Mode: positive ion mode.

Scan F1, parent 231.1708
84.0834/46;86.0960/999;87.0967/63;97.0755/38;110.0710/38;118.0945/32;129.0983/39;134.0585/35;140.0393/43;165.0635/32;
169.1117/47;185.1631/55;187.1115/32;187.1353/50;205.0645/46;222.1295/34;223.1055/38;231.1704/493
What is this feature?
Likely formula C11H22N2O3 ([M+H]+, ion C11H23N2O3+). Class: Carboxylic acids and derivatives. Eluted at 42 s.
Peak assignments: 86.0960: C5H12N+ | 185.1631: C10H21N2O+ | 231.1704: C11H23N2O3+ precursor

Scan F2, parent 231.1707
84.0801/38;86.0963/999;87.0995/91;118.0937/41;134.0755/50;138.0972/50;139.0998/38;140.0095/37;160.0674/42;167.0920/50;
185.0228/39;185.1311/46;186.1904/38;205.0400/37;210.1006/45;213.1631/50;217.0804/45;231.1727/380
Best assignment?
Likely formula C11H22N2O3 ([M+H]+, ion C11H23N2O3+). Class: Carboxylic acids and derivatives. Eluted at 43 s.
Peak assignments: 86.0963: C5H12N+

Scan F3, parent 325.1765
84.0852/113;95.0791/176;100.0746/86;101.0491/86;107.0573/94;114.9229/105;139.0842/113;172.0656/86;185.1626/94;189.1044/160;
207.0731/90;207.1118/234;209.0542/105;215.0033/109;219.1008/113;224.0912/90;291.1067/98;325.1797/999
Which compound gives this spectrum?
No annotation. Eluted at 122 s.

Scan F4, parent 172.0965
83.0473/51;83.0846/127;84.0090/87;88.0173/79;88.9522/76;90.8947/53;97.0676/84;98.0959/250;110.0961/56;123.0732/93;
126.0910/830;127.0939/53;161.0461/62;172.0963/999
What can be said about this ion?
Likely formula C8H13NO3 ([M+H]+, ion C8H14NO3+). Class: Carboxylic acids and derivatives. Eluted at 124 s.
Peak assignments: 83.0846: C6H11+ | 98.0959: C6H12N+ | 110.0961: C7H12N+ | 126.0910: C7H12NO+ | 172.0963: C8H14NO3+ precursor

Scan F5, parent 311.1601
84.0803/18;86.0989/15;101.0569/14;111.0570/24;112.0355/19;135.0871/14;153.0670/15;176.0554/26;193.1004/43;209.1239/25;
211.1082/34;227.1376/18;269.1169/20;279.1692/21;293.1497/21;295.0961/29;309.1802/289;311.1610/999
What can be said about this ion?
Unknown. Eluted at 138 s.

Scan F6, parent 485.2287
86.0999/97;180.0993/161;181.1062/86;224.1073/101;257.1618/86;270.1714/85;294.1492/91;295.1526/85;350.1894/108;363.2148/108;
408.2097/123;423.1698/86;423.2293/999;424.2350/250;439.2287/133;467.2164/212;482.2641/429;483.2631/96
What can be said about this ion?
No confident match or formula. Eluted at 150 s.

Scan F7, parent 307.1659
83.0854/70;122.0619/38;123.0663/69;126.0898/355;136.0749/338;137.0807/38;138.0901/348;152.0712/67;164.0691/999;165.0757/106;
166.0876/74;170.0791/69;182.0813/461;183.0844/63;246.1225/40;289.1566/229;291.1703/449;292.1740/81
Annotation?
Composition C16H23N2O4+; not identified further. Eluted at 157 s.
Peak assignments: 83.0854: C6H11+ | 126.0898: C7H12NO+ | 136.0749: C8H10NO+ | 138.0901: C8H12NO+ | 164.0691: C9H10NO2+ | 182.0813: C9H12NO3+

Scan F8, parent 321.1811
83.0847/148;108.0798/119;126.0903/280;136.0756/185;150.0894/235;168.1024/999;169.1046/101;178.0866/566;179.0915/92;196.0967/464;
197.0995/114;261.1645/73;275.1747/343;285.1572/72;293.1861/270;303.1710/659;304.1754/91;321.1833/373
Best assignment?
Composition C17H25N2O4+; not identified further. Eluted at 171 s.
Peak assignments: 83.0847: C6H11+ | 108.0798: C7H10N+ | 126.0903: C7H12NO+ | 136.0756: C8H10NO+ | 168.1024: C9H14NO2+ | 178.0866: C10H12NO2+ | 196.0967: C10H14NO3+ | 275.1747: C16H23N2O2+ | 285.1572: C17H21N2O2+ | 293.1861: C16H25N2O3+ | 303.1710: C17H23N2O3+ | 321.1833: C17H25N2O4+ precursor

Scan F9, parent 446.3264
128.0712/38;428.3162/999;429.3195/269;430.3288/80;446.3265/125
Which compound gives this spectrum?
Composition C27H44NO4+; not identified further. Class: Steroids and steroid derivatives. Eluted at 176 s.
Peak assignments: 428.3162: C27H42NO3+ | 446.3265: C27H44NO4+ precursor

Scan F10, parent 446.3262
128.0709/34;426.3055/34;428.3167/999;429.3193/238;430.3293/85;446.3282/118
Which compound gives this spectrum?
Composition C27H44NO4+; not identified further. Class: Steroids and steroid derivatives. Eluted at 176 s.
Peak assignments: 428.3167: C27H42NO3+ | 446.3282: C27H44NO4+ precursor

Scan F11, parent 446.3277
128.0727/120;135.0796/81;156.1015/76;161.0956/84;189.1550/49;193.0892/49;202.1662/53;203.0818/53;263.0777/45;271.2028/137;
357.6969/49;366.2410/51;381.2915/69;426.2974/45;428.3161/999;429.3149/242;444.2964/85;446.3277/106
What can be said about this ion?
Composition C27H44NO4+; not identified further. Eluted at 180 s.
Peak assignments: 135.0796: C9H11O+ | 156.1015: C8H14NO2+ | 161.0956: C11H13O+ | 366.2410: C24H32NO2+ | 428.3161: C27H42NO3+ | 446.3277: C27H44NO4+ precursor

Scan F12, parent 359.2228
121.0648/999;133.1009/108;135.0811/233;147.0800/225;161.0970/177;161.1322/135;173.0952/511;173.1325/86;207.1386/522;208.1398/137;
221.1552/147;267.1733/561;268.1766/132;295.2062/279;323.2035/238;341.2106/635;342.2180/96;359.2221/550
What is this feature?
Likely formula C22H30O4 ([M+H]+, ion C22H31O4+). Class: Steroids and steroid derivatives. Eluted at 186 s.
Chance of each structure for C22H30O4 [M+H]+: Bendigole A, CC(C(=O)O)C1CCC2C3CCC4=CC(=O)C=CC4(C)C3CC(O)C12C: 44% | 9alpha-hydroxy-3-oxo-23,24-bisnorchola-1,4-dien-22-oate, CC(C(=O)O)C1CCC2C3CCC4=CC(=O)C=CC4(C)C3(O)CCC12C: 14% | CC1CC2C3CCC4=CC(=O)C=CC4(C)C3CCC2(C)C1C(=O)C(O)O: 5% | CC1CC(C(=O)C(O)O)C2(C)CCC3C(CCC4=CC(=O)C=CC43C)C12: 4% | not listed: 33%
Peak assignments: 121.0648: C8H9O+ | 133.1009: C10H13+ | 147.0800: C10H11O+ | 161.1322: C12H17+ | 173.0952: C12H13O+ | 173.1325: C13H17+ | 267.1733: C19H23O+ | 295.2062: C21H27O+ | 341.2106: C22H29O3+ | 359.2221: C22H31O4+ precursor

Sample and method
Source: Homo sapiens
Acquired on: maXis
Extract: methanol-water (1:1)
Clinical group: liver cirrhosis
Method: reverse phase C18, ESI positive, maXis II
Material: feces
Title: twin study
Tags: fecal, NAFLD, twins
